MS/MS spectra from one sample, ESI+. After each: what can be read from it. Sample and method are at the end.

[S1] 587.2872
299.1393 100 C17H19N2O3+
180.1023 48 C10H14NO2+
301.1551 25 C17H21N2O3+
300.1428 20
181.1057 6
302.1589 6
297.1238 4 C17H17N2O3+
122.0604 4
Assignment: The ion is C33H39N4O6+. Estimated probability 0.99. Elutes at 5.8 min.

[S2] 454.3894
85.0286 100 C4H5O2+
454.3897 25 precursor
60.0813 13 C3H10N+
155.0107 9
95.0857 5 C7H11+
98.9843 4
97.1014 4 C7H13+
86.0320 4
69.0703 4
81.0701 3
71.0859 3
109.1015 3
57.0704 3
Assignment: The ion is C27H52NO4+. Estimated probability 0.99. Elutes at 5.8 min.

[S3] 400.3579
400.3577 100 precursor
383.3311 71 C27H43O+
95.0856 18 C7H11+
149.0963 17 C10H13O+
133.1015 15 C10H13+
365.3209 15 C27H41+
157.1014 15 C12H13+
109.1014 12 C8H13+
384.3339 11
81.0701 8 C6H9+
69.0702 7 C5H9+
163.1117 7 C11H15O+
135.1173 6 C10H15+
97.1013 6 C7H13+
159.1170 5 C12H15+
121.1015 5 C9H13+
57.0704 5 C4H9+
83.0857 5 C6H11+
289.2525 5 C20H33O+
71.0859 5 C5H11+
177.1280 5 C12H17O+
366.3244 5
Assignment: Best ion formula, uncertain: C27H46NO+. Estimated probability 0.78. Elutes at 5.9 min.

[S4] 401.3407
149.0965 100 C10H13O+
151.0756 59 C9H11O2+
383.3307 49 C27H43O+
191.1072 37 C12H15O2+
345.2379 36
95.0855 24 C7H11+
177.0918 17 C11H13O2+
109.1017 15 C8H13+
81.0703 14 C6H9+
205.1235 14 C13H17O2+
133.1017 14 C10H13+
125.0968 12 C8H13O+
384.3354 12
365.3219 12 C27H41+
107.0860 10 C8H11+
135.1176 10 C10H15+
121.1017 10 C9H13+
69.0704 9 C5H9+
67.0547 8 C5H7+
97.1015 7 C7H13+
149.1333 7 C11H17+
150.0999 7
Assignment: Best ion formula, uncertain: C27H45O2+. Estimated probability 0.84. Elutes at 5.9 min.

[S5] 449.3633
151.0756 100 C9H11O2+
191.1071 48 C12H15O2+
95.0856 23 C7H11+
81.0701 19 C6H9+
97.1013 16 C7H13+
109.1013 15 C8H13+
83.0857 14 C6H11+
75.0443 14 C3H7O2+
205.1228 13 C13H17O2+
123.1171 11 C9H15+
57.0340 11 C3H5O+
152.0790 11
67.0546 10 C5H7+
126.0530 10
111.1170 9 C8H15+
177.0915 9 C11H13O2+
192.1102 8
69.0703 8 C5H9+
137.1328 6 C10H17+
165.0913 6 C10H13O2+
249.2578 5 C18H33+
267.2683 5 C18H35O+
Assignment: Best ion formula, uncertain: C28H49O4+. Estimated probability 0.69. Elutes at 5.9 min.

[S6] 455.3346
455.3347 100 precursor
115.0368 54 C3H8NaO3+
363.2876 3 C21H40NaO3+
85.0285 2 C4H5O2+
Assignment: Likely formula C24H48O6 ([M+Na]+, ion C24H48NaO6+). Estimated probability 0.98. Elutes at 6.0 min.

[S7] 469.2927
155.0106 100 C3H8O5P+
98.9843 47 H4O4P+
89.0598 16 C4H9O2+
173.0213 15 C3H10O6P+
229.0473 12 C6H14O7P+
133.0863 9 C6H13O3+
283.1753 7
97.1013 7 C7H13+
69.0703 6 C5H9+
83.0857 6 C6H11+
57.0340 5 C3H5O+
57.0704 5 C4H9+
71.0859 4
156.0140 3
85.1013 3
95.0856 3
Assignment: [M+H]+ of LPG O-16:1, C22H45O8P. Estimated probability 0.92. Elutes at 6.0 min.

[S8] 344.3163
326.3055 100 C20H40NO2+
60.0449 57 C2H6NO+
266.2844 36 C18H36N+
74.0603 31 C3H8NO+
327.3090 24
284.2950 23 C18H38NO+
95.0856 19 C7H11+
81.0701 18 C6H9+
308.2949 14 C20H38NO+
67.0546 14 C5H7+
109.1014 10 C8H13+
267.2878 8
83.0857 8 C6H11+
69.0702 7 C5H9+
70.0655 7 C4H8N+
97.1013 7 C7H13+
57.0704 5 C4H9+
55.0548 4 C4H7+
123.1171 4 C9H15+
285.2982 4
102.0551 4
165.0913 4
Assignment: [M+H]+ of Cer 20:0;O2, C20H41NO3. Estimated probability 0.91. Elutes at 6.0 min.

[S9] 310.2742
292.2636 100 C19H34NO+
293.2672 25
310.2750 17 precursor
95.0856 16 C7H11+
110.0603 15 C6H8NO+
91.8898 14
264.2690 13 C18H34N+
69.0704 10 C5H9+
109.1015 9 C8H13+
121.1016 8 C9H13+
57.0704 8 C4H9+
83.0858 8 C6H11+
90.9769 6
149.0964 5 C10H13O+
81.0702 5 C6H9+
131.9667 5
93.0699 5 C7H9+
259.1064 5
98.0602 4 C5H8NO+
231.8370 4
301.1126 4
240.1550 4
Assignment: The ion is C19H36NO2+. Estimated probability 1.00. Elutes at 6.0 min.

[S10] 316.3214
74.0603 100 C3H8NO+
316.3212 31 precursor
299.2583 18
57.0704 16 C4H9+
71.0859 15 C5H11+
95.0856 13 C7H11+
97.1011 11 C7H13+
81.0701 10 C6H9+
69.0702 10 C5H9+
83.0857 10 C6H11+
109.1014 8 C8H13+
123.1170 7 C9H15+
141.1279 6 C9H17O+
85.1014 6 C6H13+
67.0546 6 C5H7+
62.9821 5
111.1170 5 C8H15+
75.0637 4
245.2271 4
99.0442 4
97.0649 4 C6H9O+
121.1015 4 C9H13+
Assignment: Best ion formula, uncertain: C19H42NO2+. Estimated probability 0.88. Elutes at 6.0 min.

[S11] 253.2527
71.0858 100 C5H11+
57.0704 97 C4H9+
81.0701 90 C6H9+
141.1278 76 C9H17O+
123.1171 52 C9H15+
109.1014 50 C8H13+
253.2523 45 precursor
95.0855 38 C7H11+
87.0442 32
67.0546 31 C5H7+
97.1013 24 C7H13+
83.0857 23 C6H11+
69.0703 22 C5H9+
235.2424 22 C17H31+
91.8904 14
55.0548 13 C4H7+
91.8877 13
111.1171 12 C8H15+
72.0892 12
85.1014 11 C6H13+
142.1312 11
111.0445 9
Assignment: The ion is C17H33O+. Class: Fatty Acyls. Estimated probability 1.00. Elutes at 6.1 min.

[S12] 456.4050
85.0285 100 C4H5O2+
456.4049 28 precursor
60.0812 13 C3H10N+
86.0319 4
Assignment: [M+H]+ of CAR 20:0, C27H53NO4 (rule-based lipid annotation). Elutes at 6.2 min.

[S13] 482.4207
85.0286 100 C4H5O2+
482.4207 28 precursor
60.0813 14 C3H10N+
86.0319 5
57.0704 4
95.0856 3
343.2221 3
144.1023 3
97.1013 3
81.0701 3
Assignment: The ion is C29H56NO4+. Estimated probability 0.97. Elutes at 6.2 min.

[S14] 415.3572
397.3468 100 C28H45O+
119.0858 79 C9H11+
109.1014 39 C8H13+
379.3367 38 C28H43+
398.3500 37
137.0966 35 C9H13O+
95.0856 31 C7H11+
171.1173 31 C13H15+
111.0806 30 C7H11O+
147.1172 28 C11H15+
173.1328 27 C13H17+
107.0856 25 C8H11+
81.0701 22 C6H9+
165.0911 22 C10H13O2+
123.1171 22 C9H15+
380.3398 21
133.1016 21 C10H13+
135.1173 20 C10H15+
121.1013 20 C9H13+
145.1014 18 C11H13+
71.0859 17 C5H11+
289.2531 17 C20H33O+
Assignment: Likely formula C28H46O2 ([M+H]+, ion C28H47O2+). Class: Steroids and steroid derivatives. Estimated probability 0.87. Elutes at 6.3 min.

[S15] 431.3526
151.0756 100 C9H11O2+
119.0858 33 C9H11+
165.0912 31 C10H13O2+
85.0650 29 C5H9O+
413.3407 21
81.0701 16 C6H9+
69.0703 14 C5H9+
191.1070 14 C12H15O2+
83.0857 14 C6H11+
109.1014 14 C8H13+
177.0915 14 C11H13O2+
95.0856 14 C7H11+
152.0788 13
205.1229 13 C13H17O2+
135.0807 12 C9H11O+
347.2952 11 C23H39O2+
431.3524 10 precursor
107.0858 9 C8H11+
368.3159 8
166.0538 8
221.1179 8 C13H17O3+
97.1015 8 C7H13+
Assignment: The ion is C28H47O3+. Estimated probability 0.99. Elutes at 6.3 min.

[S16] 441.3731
95.0856 100 C7H11+
109.1014 91 C8H13+
165.0914 71 C10H13O2+
81.0701 70 C6H9+
121.1014 69 C9H13+
135.1172 65 C10H15+
315.2322 55 C21H31O2+
123.1170 51 C9H15+
107.0857 49 C8H11+
69.0703 48 C5H9+
119.0859 36 C9H11+
147.1169 34 C11H15+
149.1328 30 C11H17+
133.1016 29 C10H13+
161.1325 28 C12H17+
93.0700 27 C7H9+
83.0858 27 C6H11+
175.1487 26 C13H19+
189.1642 25 C14H21+
317.2073 24
105.0703 24 C8H9+
177.1644 23 C13H21+
Assignment: The ion is C30H49O2+. Estimated probability 1.00. Elutes at 6.3 min.

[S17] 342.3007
282.2793 100 C18H36NO+
283.2827 22
74.0603 17 C3H8NO+
86.0602 11 C4H8NO+
324.2907 6 C20H38NO2+
86.0966 4 C5H12N+
81.0701 4
95.0856 3
264.2692 3
72.0811 3
132.1022 3
118.0864 3
62.0605 3
Assignment: The ion is C20H40NO3+. Estimated probability 1.00. Elutes at 6.4 min.
Structure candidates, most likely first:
CCCCCCCCCCCCCCCC(=O)C(CO)NC(C)=O as [M+H]+ (in silico) (0.16)
[(2S,3S,4R)-2-amino-3,4-dihydroxyoctadecyl] acetate, CCCCCCCCCCCCCCC(O)C(O)C(N)COC(C)=O as [M+H-H2O]+ (0.04)
none of these (0.80)

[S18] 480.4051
165.0913 100 C10H13O2+
166.0947 11
427.3575 9 C29H47O2+
89.0598 5
203.1074 5 C13H15O2+
177.0914 4 C11H13O2+
428.3606 4
69.0702 3
95.0856 3
Assignment: Likely formula C29H50O4 ([M+NH4]+, ion C29H54NO4+). Estimated probability 0.96. Elutes at 6.4 min.
Structure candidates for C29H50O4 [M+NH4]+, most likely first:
Cc1c(C)c2c(c(C)c1O)CC(O)C(C)(CCCC(C)CCCC(C)CCCC(C)CO)O2 (in silico) (0.07)
Cc1c(C)c2c(c(C)c1O)CCC(C)(CCCC(C)CC(O)CC(C)CCCC(C)(C)O)O2 (0.05)
Cc1c(C)c2c(c(C)c1O)CC(OO)C(C)(CCCC(C)CCCC(C)CCCC(C)C)O2 (0.04)
Cc1c(C)c2c(c(C)c1O)CCC(C)(CCCC(C)CCCC(C)(O)CCCC(C)(C)O)O2 (0.04)
none of these (0.80)

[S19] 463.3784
165.0913 100 C10H13O2+
149.0963 37 C10H13O+
95.0856 19 C7H11+
205.1225 15 C13H17O2+
177.0914 15 C11H13O2+
81.0701 14 C6H9+
191.1070 13 C12H15O2+
151.0756 12 C9H11O2+
166.0946 12
203.1073 11 C13H15O2+
69.0703 11 C5H9+
109.1013 10 C8H13+
121.1015 9 C9H13+
107.0859 8 C8H11+
123.1173 8 C9H15+
135.1171 7 C10H15+
150.0998 7
149.1329 7 C11H17+
55.0548 7 C4H7+
444.3599 7
93.0699 7 C7H9+
91.8897 5
Assignment: Likely formula C29H50O4 ([M+H]+, ion C29H51O4+). Estimated probability 0.91. Elutes at 6.4 min.
Structure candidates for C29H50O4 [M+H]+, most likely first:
Cc1c(C)c2c(c(C)c1O)CCC(C)(CCCC(C)CCCC(C)(O)CCCC(C)(C)O)O2 (0.18)
Cc1c(C)c2c(c(C)c1O)CCC(C)(CCCC(C)CC(O)CC(C)CCCC(C)(C)O)O2 (0.05)
CC1=C(C)C(=O)C(CCC(C)(O)CCCC(C)CCCC(C)CCCC(C)CO)=C(C)C1=O (0.05)
none of these (0.72)

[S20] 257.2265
135.1174 100 C10H15+
257.2263 82 precursor
161.1327 47 C12H17+
93.0700 39 C7H9+
175.1486 37 C13H19+
81.0700 37 C6H9+
107.0857 37 C8H11+
83.0857 34 C6H11+
147.1169 30 C11H15+
88.0759 30
109.1016 30 C8H13+
57.0703 30 C4H9+
163.1482 28 C12H19+
95.0854 26 C7H11+
102.0915 24
105.0700 24 C8H9+
121.1013 24 C9H13+
230.2478 23
91.8903 23
123.1169 23 C9H15+
149.1330 22 C11H17+
97.0648 19
Assignment: The ion is C19H29+. Estimated probability 0.94. Elutes at 6.5 min.
Structure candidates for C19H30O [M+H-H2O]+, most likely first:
CC12CCC3C(CCC4CCCCC43C)C1CC=C2O (0.06)
Androstenol, CC12C=CCC1C1CCC3CC(O)CCC3(C)C1CC2 (0.05)
none of these (0.89)

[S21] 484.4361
85.0286 100 C4H5O2+
484.4363 28 precursor
60.0813 12 C3H10N+
86.0319 4
Assignment: [M+H]+ of CAR 22:0, C29H57NO4 (rule-based lipid annotation). Elutes at 6.5 min.

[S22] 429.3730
411.3626 100 C29H47O+
95.0857 63 C7H11+
109.1014 57 C8H13+
165.0914 54 C10H13O2+
133.1015 49 C10H13+
412.3665 38
111.0807 34 C7H11O+
151.0757 32 C9H11O2+
185.1328 32 C14H17+
69.0702 32 C5H9+
393.3518 30 C29H45+
81.0702 26 C6H9+
125.0964 26 C8H13O+
289.2524 25 C20H33O+
123.1172 24 C9H15+
147.1172 18 C11H15+
83.0857 18 C6H11+
121.1014 17 C9H13+
105.0701 16 C8H9+
429.3732 16 precursor
161.1326 16 C12H17+
57.0704 16 C4H9+
Assignment: The ion is C29H49O2+. Class: Steroids and steroid derivatives. Estimated probability 1.00. Elutes at 6.6 min.

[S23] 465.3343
465.3343 100 precursor
187.0757 17 C12H11O2+
69.0703 14 C5H9+
251.1074 11
95.0856 10 C7H11+
83.0857 9 C6H11+
81.0701 9 C6H9+
55.0547 6 C4H7+
225.0912 6
123.1170 5 C9H15+
331.2220 5
165.0913 5 C10H13O2+
121.1015 5 C9H13+
93.0701 5 C7H9+
111.1171 5 C8H15+
109.1013 5 C8H13+
213.0918 4 C14H13O2+
171.0809 4 C12H11O+
166.0947 4
97.1012 3 C7H13+
253.1237 3
233.0965 3
Assignment: The ion is C29H46NaO3+. This ion alone may not settle the call. Estimated probability 0.97. Elutes at 6.6 min.

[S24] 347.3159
75.0443 100 C3H7O2+
57.0340 55 C3H5O+
97.1013 50 C7H13+
83.0858 36 C6H11+
69.0703 35 C5H9+
57.0704 24 C4H9+
111.1169 19 C8H15+
71.0858 16 C5H11+
313.2734 16 C19H37O3+
81.0701 11 C6H9+
85.1014 11 C6H13+
55.0548 10 C4H7+
95.0856 9 C7H11+
125.1329 9 C9H17+
169.0864 8
97.0649 7 C6H9O+
93.0547 7 C3H9O3+
109.1014 6 C8H13+
91.8899 6
121.1013 4 C9H13+
90.9766 4
98.1046 4
Assignment: Likely formula C20H42O4 ([M+H]+, ion C20H43O4+). Estimated probability 0.97. Elutes at 6.6 min.
Structure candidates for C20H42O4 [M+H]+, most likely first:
3-(2-hydroxyheptadecoxy)propane-1,2-diol, CCCCCCCCCCCCCCCC(O)COCC(O)CO (0.05)
1-O-(2R-methoxy-hexadecyl)-glycerol, CCCCCCCCCCCCCCC(COCC(O)CO)OC (0.05)
none of these (0.90)

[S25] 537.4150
95.0856 100 C7H11+
81.0701 97 C6H9+
67.0546 59 C5H7+
121.1016 52 C9H13+
109.1014 48 C8H13+
142.0268 48 C6H6O4+•
93.0699 47 C7H9+
69.0703 42 C5H9+
107.0857 34 C8H11+
101.0599 33 C5H9O2+
119.0860 31 C9H11+
83.0858 31 C6H11+
131.0861 29 C10H11+
79.0544 28 C6H7+
133.1017 28 C10H13+
55.0548 27 C4H7+
135.1171 26 C10H15+
161.1328 25 C12H17+
111.0443 24 C6H7O2+
137.1328 24 C10H17+
145.1015 23 C11H13+
97.1013 22 C7H13+
Assignment: Ion C32H57O6+; neutral C32H56O6, RDBE 5; structure open. Elutes at 6.7 min.

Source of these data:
Organism: Homo sapiens
MS platform: Q Exactive
Preparation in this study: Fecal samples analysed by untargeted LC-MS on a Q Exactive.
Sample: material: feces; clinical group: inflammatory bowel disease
Dataset: IBD Stool Samples Metabolomics
Keywords: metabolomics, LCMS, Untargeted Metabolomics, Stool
